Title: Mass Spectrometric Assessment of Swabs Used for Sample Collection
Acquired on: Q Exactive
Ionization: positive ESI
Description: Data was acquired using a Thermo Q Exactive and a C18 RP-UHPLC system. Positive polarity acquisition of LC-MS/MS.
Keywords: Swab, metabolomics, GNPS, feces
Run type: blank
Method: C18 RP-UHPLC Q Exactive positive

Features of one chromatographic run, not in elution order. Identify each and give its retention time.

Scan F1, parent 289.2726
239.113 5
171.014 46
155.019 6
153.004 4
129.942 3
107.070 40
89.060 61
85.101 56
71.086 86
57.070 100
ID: Likely formula C17H36O3 ([M+H]+, ion C17H37O3+). Class: Organooxygen compounds. Estimated probability 0.97. Retention time: 7.33 min.
Chance of each structure for C17H36O3 [M+H]+: 2-(2-tridecoxyethoxy)ethanol, CCCCCCCCCCCCCOCCOCCO (27%) | other (73%)
Peak assignments: 57.070 C4H9+ | 71.086 C5H11+ | 85.101 C6H13+ | 107.070 C4H11O3+ (loss of C13H26)

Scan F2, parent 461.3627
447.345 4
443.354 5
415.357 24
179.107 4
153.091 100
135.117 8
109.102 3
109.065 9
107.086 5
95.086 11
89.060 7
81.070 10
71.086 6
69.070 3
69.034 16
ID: Composition C29H49O4+; not identified further. Estimated probability 0.99. Retention time: 7.64 min.
Peak assignments: 69.034 C4H5O+ | 71.086 C5H11+ | 81.070 C6H9+ | 95.086 C7H11+ | 107.086 C8H11+ | 109.065 C7H9O+ | 135.117 C10H15+ | 153.091 C9H13O2+ | 415.357 C28H47O2+ (loss of CH2O2) | 443.354 C29H47O3+ (loss of H2O)

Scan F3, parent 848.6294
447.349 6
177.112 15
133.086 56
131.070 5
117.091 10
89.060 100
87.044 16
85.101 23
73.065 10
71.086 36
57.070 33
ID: Likely formula C42H86O15 ([M+NH4]+, ion C42H90NO15+). Estimated probability 0.96. Retention time: 7.43 min.
Chance of each structure for C42H86O15 [M+NH4]+: CCCCCCCCCCCCCCOCCOCCOCCOCCOCCOCCOCCOCCOCCOCCOCCOCCOCCOCCO (30%) | other (70%)
Peak assignments: 57.070 C4H9+ | 71.086 C5H11+ | 73.065 C4H9O+ | 85.101 C6H13+ | 87.044 C4H7O2+ | 89.060 C4H9O2+ | 117.091 C6H13O2+ | 131.070 C6H11O3+ | 133.086 C6H13O3+ | 177.112 C8H17O4+

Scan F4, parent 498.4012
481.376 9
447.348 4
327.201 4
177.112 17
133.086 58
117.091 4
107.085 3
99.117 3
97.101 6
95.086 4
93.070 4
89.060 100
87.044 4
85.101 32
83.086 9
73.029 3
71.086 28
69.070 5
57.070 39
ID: Likely formula C25H52O8 ([M+NH4]+, ion C25H56NO8+). Estimated probability 0.98. Retention time: 6.40 min.
Chance of each structure for C25H52O8 [M+NH4]+: CCCCCCCCCCCOCCOCCOCCOCCOCCOCCOCCO (47%) | other (53%)
Peak assignments: 57.070 C4H9+ | 69.070 C5H9+ | 71.086 C5H11+ | 83.086 C6H11+ | 85.101 C6H13+ | 87.044 C4H7O2+ | 89.060 C4H9O2+ | 93.070 C7H9+ | 97.101 C7H13+ | 117.091 C6H13O2+ | 133.086 C6H13O3+ | 177.112 C8H17O4+

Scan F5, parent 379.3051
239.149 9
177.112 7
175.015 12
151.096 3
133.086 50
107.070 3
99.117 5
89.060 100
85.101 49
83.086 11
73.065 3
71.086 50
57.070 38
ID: Composition C20H43O6+; not identified further. Estimated probability 1.00. Retention time: 6.07 min.
Peak assignments: 57.070 C4H9+ | 71.086 C5H11+ | 83.086 C6H11+ | 85.101 C6H13+ | 89.060 C4H9O2+ | 99.117 C7H15+ | 133.086 C6H13O3+ | 177.112 C8H17O4+ | 239.149 C10H23O6+ (loss of C10H20)

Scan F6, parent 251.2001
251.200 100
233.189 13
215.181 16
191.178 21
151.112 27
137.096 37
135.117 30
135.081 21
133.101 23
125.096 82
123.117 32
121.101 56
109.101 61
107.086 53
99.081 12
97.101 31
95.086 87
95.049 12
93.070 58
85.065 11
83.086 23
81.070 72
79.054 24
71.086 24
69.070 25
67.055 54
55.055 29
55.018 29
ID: Composition C16H27O2+; not identified further. Estimated probability 1.00. Retention time: 6.16 min.
Peak assignments: 55.018 C3H3O+ (loss of C13H24O) | 55.055 C4H7+ (loss of C12H20O2) | 67.055 C5H7+ (loss of C11H20O2) | 69.070 C5H9+ (loss of C11H18O2) | 71.086 C5H11+ (loss of C11H16O2) | 79.054 C6H7+ (loss of C10H20O2) | 81.070 C6H9+ (loss of C10H18O2) | 83.086 C6H11+ (loss of C10H16O2) | 85.065 C5H9O+ (loss of C11H18O) | 93.070 C7H9+ (loss of C9H18O2) | 95.049 C6H7O+ (loss of C10H20O) | 95.086 C7H11+ (loss of C9H16O2) | 97.101 C7H13+ (loss of C9H14O2) | 99.081 C6H11O+ (loss of C10H16O) | 107.086 C8H11+ (loss of C8H16O2) | 109.101 C8H13+ (loss of C8H14O2) | 121.101 C9H13+ (loss of C7H14O2) | 123.117 C9H15+ (loss of C7H12O2) | 125.096 C8H13O+ (loss of C8H14O) | 133.101 C10H13+ (loss of C6H14O2) | 135.081 C9H11O+ (loss of C7H16O) | 135.117 C10H15+ (loss of C6H12O2) | 137.096 C9H13O+ (loss of C7H14O) | 151.112 C10H15O+ (loss of C6H12O) | 233.189 C16H25O+ (loss of H2O) | 251.200 C16H27O2+ (precursor)

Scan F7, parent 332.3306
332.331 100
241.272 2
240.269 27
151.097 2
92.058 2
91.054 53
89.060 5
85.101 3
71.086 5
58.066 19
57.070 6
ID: Composition C23H42N+; not identified further. Estimated probability 1.00. Retention time: 7.02 min.
Peak assignments: 57.070 C4H9+ | 58.066 C3H8N+ | 71.086 C5H11+ | 85.101 C6H13+ | 91.054 C7H7+ | 240.269 C16H34N+ (loss of C7H8) | 332.331 C23H42N+ (precursor)

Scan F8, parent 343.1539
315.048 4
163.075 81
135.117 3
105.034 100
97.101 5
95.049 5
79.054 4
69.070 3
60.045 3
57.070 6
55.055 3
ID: Composition C20H23O5+; not identified further. Class: Benzene and substituted derivatives. Estimated probability 1.00. Retention time: 6.37 min.
Peak assignments: 57.070 C4H9+ | 95.049 C6H7O+ | 97.101 C7H13+ | 105.034 C7H5O+ | 163.075 C10H11O2+ (loss of C10H12O3)

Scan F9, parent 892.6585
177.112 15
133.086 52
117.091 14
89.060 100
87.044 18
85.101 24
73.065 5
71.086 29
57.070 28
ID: Likely formula C44H90O16 ([M+NH4]+, ion C44H94NO16+). Class: Organooxygen compounds. Estimated probability 0.93. Retention time: 7.44 min.
Chance of each structure for C44H90O16 [M+NH4]+: CCCCCCCCCCCCCCOCCOCCOCCOCCOCCOCCOCCOCCOCCOCCOCCOCCOCCOCCOCCO (30%) | other (70%)
Peak assignments: 57.070 C4H9+ | 71.086 C5H11+ | 73.065 C4H9O+ | 85.101 C6H13+ | 87.044 C4H7O2+ | 89.060 C4H9O2+ | 117.091 C6H13O2+ | 133.086 C6H13O3+ | 177.112 C8H17O4+

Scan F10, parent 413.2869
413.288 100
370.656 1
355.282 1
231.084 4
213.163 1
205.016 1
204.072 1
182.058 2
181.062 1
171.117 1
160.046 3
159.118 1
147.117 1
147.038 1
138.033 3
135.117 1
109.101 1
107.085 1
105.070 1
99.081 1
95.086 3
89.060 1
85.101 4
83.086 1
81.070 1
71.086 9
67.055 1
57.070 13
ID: Likely formula C21H42O6 ([M+Na]+, ion C21H42NaO6+). Estimated probability 0.97. Retention time: 7.18 min.
Chance of each structure for C21H42O6 [M+Na]+: 2-[2-[2-(2-tridecoxyethoxy)ethoxy]ethoxy]acetic acid, CCCCCCCCCCCCCOCCOCCOCCOCC(=O)O (29%) | other (71%)
Peak assignments: 57.070 C4H9+ | 67.055 C5H7+ | 71.086 C5H11+ | 81.070 C6H9+ | 83.086 C6H11+ | 85.101 C6H13+ | 95.086 C7H11+ | 99.081 C6H11O+ | 105.070 C8H9+ | 107.085 C8H11+ | 109.101 C8H13+ | 135.117 C10H15+ | 147.117 C11H15+ | 159.118 C12H15+ | 171.117 C13H15+ | 213.163 C16H21+ | 231.084 C8H16NaO6+ (loss of C13H26) | 355.282 C19H40NaO4+ (loss of C2H2O2) | 413.288 C21H42NaO6+ (precursor)

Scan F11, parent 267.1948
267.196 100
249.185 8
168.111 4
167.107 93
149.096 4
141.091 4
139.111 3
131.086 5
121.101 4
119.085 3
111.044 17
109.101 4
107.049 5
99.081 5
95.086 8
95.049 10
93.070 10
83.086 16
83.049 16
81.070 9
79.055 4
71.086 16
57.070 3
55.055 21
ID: Composition C16H27O3+; not identified further. Estimated probability 1.00. Retention time: 6.44 min.
Peak assignments: 55.055 C4H7+ | 71.086 C5H11+ (loss of C11H16O3) | 79.055 C6H7+ (loss of C10H20O3) | 81.070 C6H9+ (loss of C10H18O3) | 83.049 C5H7O+ (loss of C11H20O2) | 83.086 C6H11+ (loss of C10H16O3) | 93.070 C7H9+ (loss of C9H18O3) | 95.049 C6H7O+ (loss of C10H20O2) | 95.086 C7H11+ (loss of C9H16O3) | 99.081 C6H11O+ (loss of C10H16O2) | 107.049 C7H7O+ (loss of C9H20O2) | 109.101 C8H13+ (loss of C8H14O3) | 111.044 C6H7O2+ (loss of C10H20O) | 121.101 C9H13+ (loss of C7H14O3) | 131.086 C10H11+ (loss of C6H16O3) | 149.096 C10H13O+ (loss of C6H14O2) | 167.107 C10H15O2+ (loss of C6H12O) | 249.185 C16H25O2+ (loss of H2O) | 267.196 C16H27O3+ (precursor)

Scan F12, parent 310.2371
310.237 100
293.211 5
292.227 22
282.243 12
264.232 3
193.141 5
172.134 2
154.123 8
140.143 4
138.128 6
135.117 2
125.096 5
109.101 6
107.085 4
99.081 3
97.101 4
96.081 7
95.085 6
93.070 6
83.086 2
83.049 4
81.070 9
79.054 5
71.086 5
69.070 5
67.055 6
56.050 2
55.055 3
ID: Composition C18H32NO3+; not identified further. Estimated probability 0.99. Retention time: 6.11 min.
Peak assignments: 55.055 C4H7+ | 56.050 C3H6N+ | 67.055 C5H7+ | 69.070 C5H9+ | 71.086 C5H11+ | 79.054 C6H7+ | 81.070 C6H9+ | 83.049 C5H7O+ | 83.086 C6H11+ | 93.070 C7H9+ | 95.085 C7H11+ | 96.081 C6H10N+ | 97.101 C7H13+ | 99.081 C6H11O+ | 107.085 C8H11+ | 109.101 C8H13+ | 125.096 C8H13O+ (loss of C10H19NO2) | 135.117 C10H15+ (loss of C8H17NO3) | 138.128 C9H16N+ (loss of C9H16O3) | 140.143 C9H18N+ (loss of C9H14O3) | 154.123 C9H16NO+ (loss of C9H16O2) | 172.134 C9H18NO2+ (loss of C9H14O) | 264.232 C17H30NO+ (loss of CH2O2) | 282.243 C17H32NO2+ (loss of CO) | 292.227 C18H30NO2+ (loss of H2O) | 293.211 C18H29O3+ (loss of NH3) | 310.237 C18H32NO3+ (precursor)

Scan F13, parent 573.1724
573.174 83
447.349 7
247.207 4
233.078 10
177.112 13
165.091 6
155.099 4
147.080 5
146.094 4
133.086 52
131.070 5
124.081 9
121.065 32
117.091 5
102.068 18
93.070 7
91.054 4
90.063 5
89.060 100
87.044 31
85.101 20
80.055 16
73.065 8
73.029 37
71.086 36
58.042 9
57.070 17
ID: Likely formula C30H30O10 ([M+Na]+, ion C30H30NaO10+). This ion alone may not settle the call. Estimated probability 0.90. Retention time: 6.48 min.
Peak assignments: 57.070 C4H9+ | 71.086 C5H11+ | 73.029 C3H5O2+ | 73.065 C4H9O+ | 85.101 C6H13+ | 87.044 C4H7O2+ | 89.060 C4H9O2+ | 93.070 C7H9+ | 117.091 C6H13O2+ | 121.065 C8H9O+ | 131.070 C6H11O3+ | 133.086 C6H13O3+ | 147.080 C10H11O+ | 165.091 C10H13O2+ | 177.112 C8H17O4+ | 233.078 C11H14NaO4+ | 573.174 C30H30NaO10+ (precursor)

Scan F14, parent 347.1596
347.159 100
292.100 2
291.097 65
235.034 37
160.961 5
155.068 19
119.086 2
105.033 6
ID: Likely formula C14H29O6P ([M+Na]+, ion C14H29NaO6P+). Estimated probability 0.98. Retention time: 6.32 min.
Chance of each structure for C14H29O6P [M+Na]+: CCCCOC(=O)COP(=O)(OCCCC)OCCCC (in silico) (17%) | other (83%)
Peak assignments: 105.033 C7H5O+ | 155.068 C6H12NaO3+ (loss of C8H17O3P) | 160.961 C2H3NaO5P+ (loss of C12H26O) | 235.034 C6H13NaO6P+ (loss of C8H16) | 291.097 C10H21NaO6P+ (loss of C4H8) | 347.159 C14H29NaO6P+ (precursor)

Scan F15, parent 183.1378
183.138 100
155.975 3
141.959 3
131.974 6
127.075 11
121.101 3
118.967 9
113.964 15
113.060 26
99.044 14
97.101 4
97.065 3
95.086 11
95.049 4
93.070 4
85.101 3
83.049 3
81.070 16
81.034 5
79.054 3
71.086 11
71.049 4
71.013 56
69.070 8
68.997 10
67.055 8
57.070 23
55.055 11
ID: Likely formula C11H18O2 ([M+H]+, ion C11H19O2+). Estimated probability 0.94. Retention time: 6.91 min.
Chance of each structure for C11H18O2 [M+H]+: 2-hexyl-2,3-dihydropyran-4-one, CCCCCCC1CC(=O)C=CO1 (18%) | 4-hexyl-3-hydroxycyclopent-2-en-1-one, CCCCCCC1CC(=O)C=C1O (4%) | 3-methyl-2-pentyl-2,3-dihydropyran-4-one, CCCCCC1OC=CC(=O)C1C (4%) | 2-methyl-2-pentyl-3H-pyran-4-one, CCCCCC1(C)CC(=O)C=CO1 (4%) | other (70%)
Peak assignments: 55.055 C4H7+ (loss of C7H12O2) | 57.070 C4H9+ (loss of C7H10O2) | 67.055 C5H7+ (loss of C6H12O2) | 68.997 C3HO2+ (loss of C8H18) | 69.070 C5H9+ (loss of C6H10O2) | 71.013 C3H3O2+ (loss of C8H16) | 71.049 C4H7O+ (loss of C7H12O) | 71.086 C5H11+ (loss of C6H8O2) | 79.054 C6H7+ (loss of C5H12O2) | 81.034 C5H5O+ (loss of C6H14O) | 81.070 C6H9+ (loss of C5H10O2) | 83.049 C5H7O+ (loss of C6H12O) | 85.101 C6H13+ (loss of C5H6O2) | 93.070 C7H9+ (loss of C4H10O2) | 95.049 C6H7O+ (loss of C5H12O) | 95.086 C7H11+ (loss of C4H8O2) | 97.065 C6H9O+ (loss of C5H10O) | 97.101 C7H13+ (loss of C4H6O2) | 99.044 C5H7O2+ (loss of C6H12) | 113.060 C6H9O2+ (loss of C5H10) | 121.101 C9H13+ (loss of C2H6O2) | 127.075 C7H11O2+ (loss of C4H8) | 183.138 C11H19O2+ (precursor)

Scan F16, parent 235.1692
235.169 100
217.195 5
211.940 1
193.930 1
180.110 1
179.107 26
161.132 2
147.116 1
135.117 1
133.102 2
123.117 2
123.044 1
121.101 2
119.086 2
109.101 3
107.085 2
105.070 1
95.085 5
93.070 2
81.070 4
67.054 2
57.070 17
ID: Likely formula C15H22O2 ([M+H]+, ion C15H23O2+). Estimated probability 0.99. Retention time: 6.33 min.
Chance of each structure for C15H22O2 [M+H]+: 3,5-Ditert-butyl-4-hydroxybenzaldehyde, CC(C)(C)c1cc(C=O)cc(C(C)(C)C)c1O (22%) | 3,5-Di-tert-butylsalicylaldehyde, CC(C)(C)c1cc(C=O)c(O)c(C(C)(C)C)c1 (13%) | 3,5-Di-tert-butylbenzoic acid, CC(C)(C)c1cc(C(=O)O)cc(C(C)(C)C)c1 (4%) | other (61%)
Peak assignments: 57.070 C4H9+ (loss of C11H14O2) | 67.054 C5H7+ (loss of C10H16O2) | 81.070 C6H9+ (loss of C9H14O2) | 93.070 C7H9+ (loss of C8H14O2) | 95.085 C7H11+ (loss of C8H12O2) | 105.070 C8H9+ (loss of C7H14O2) | 107.085 C8H11+ (loss of C7H12O2) | 109.101 C8H13+ (loss of C7H10O2) | 119.086 C9H11+ (loss of C6H12O2) | 121.101 C9H13+ (loss of C6H10O2) | 123.044 C7H7O2+ (loss of C8H16) | 123.117 C9H15+ (loss of C6H8O2) | 133.102 C10H13+ (loss of C5H10O2) | 135.117 C10H15+ (loss of C5H8O2) | 147.116 C11H15+ (loss of C4H8O2) | 161.132 C12H17+ (loss of C3H6O2) | 179.107 C11H15O2+ (loss of C4H8) | 235.169 C15H23O2+ (precursor)

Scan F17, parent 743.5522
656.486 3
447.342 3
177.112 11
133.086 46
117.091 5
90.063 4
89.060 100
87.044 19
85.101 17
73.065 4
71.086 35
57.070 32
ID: Likely formula C38H78O13 ([M+H]+, ion C38H79O13+). Class: Organooxygen compounds. Estimated probability 0.97. Retention time: 7.39 min.
Chance of each structure for C38H78O13 [M+H]+: CCCCCCCCCCCCCCOCCOCCOCCOCCOCCOCCOCCOCCOCCOCCOCCOCCO (48%) | other (52%)
Peak assignments: 57.070 C4H9+ | 71.086 C5H11+ | 73.065 C4H9O+ | 85.101 C6H13+ | 87.044 C4H7O2+ | 89.060 C4H9O2+ | 117.091 C6H13O2+ | 133.086 C6H13O3+ | 177.112 C8H17O4+

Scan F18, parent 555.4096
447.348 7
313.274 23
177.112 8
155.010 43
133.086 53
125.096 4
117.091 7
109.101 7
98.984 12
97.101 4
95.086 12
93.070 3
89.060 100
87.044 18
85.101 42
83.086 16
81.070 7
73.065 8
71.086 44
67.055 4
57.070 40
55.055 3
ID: Likely formula C28H58O10 ([M+H]+, ion C28H59O10+). Class: Organooxygen compounds. Estimated probability 0.95. Retention time: 6.09 min.
Chance of each structure for C28H58O10 [M+H]+: CCCCCCCCCCOCCOCCOCCOCCOCCOCCOCCOCCOCCO (52%) | CC(C)CCCCCCCOCCOCCOCCOCCOCCOCCOCCOCCOCCO (6%) | other (42%)
Peak assignments: 57.070 C4H9+ | 67.055 C5H7+ | 71.086 C5H11+ | 73.065 C4H9O+ | 81.070 C6H9+ | 83.086 C6H11+ | 85.101 C6H13+ | 87.044 C4H7O2+ | 89.060 C4H9O2+ | 95.086 C7H11+ | 97.101 C7H13+ | 109.101 C8H13+ | 117.091 C6H13O2+ | 133.086 C6H13O3+ | 177.112 C8H17O4+
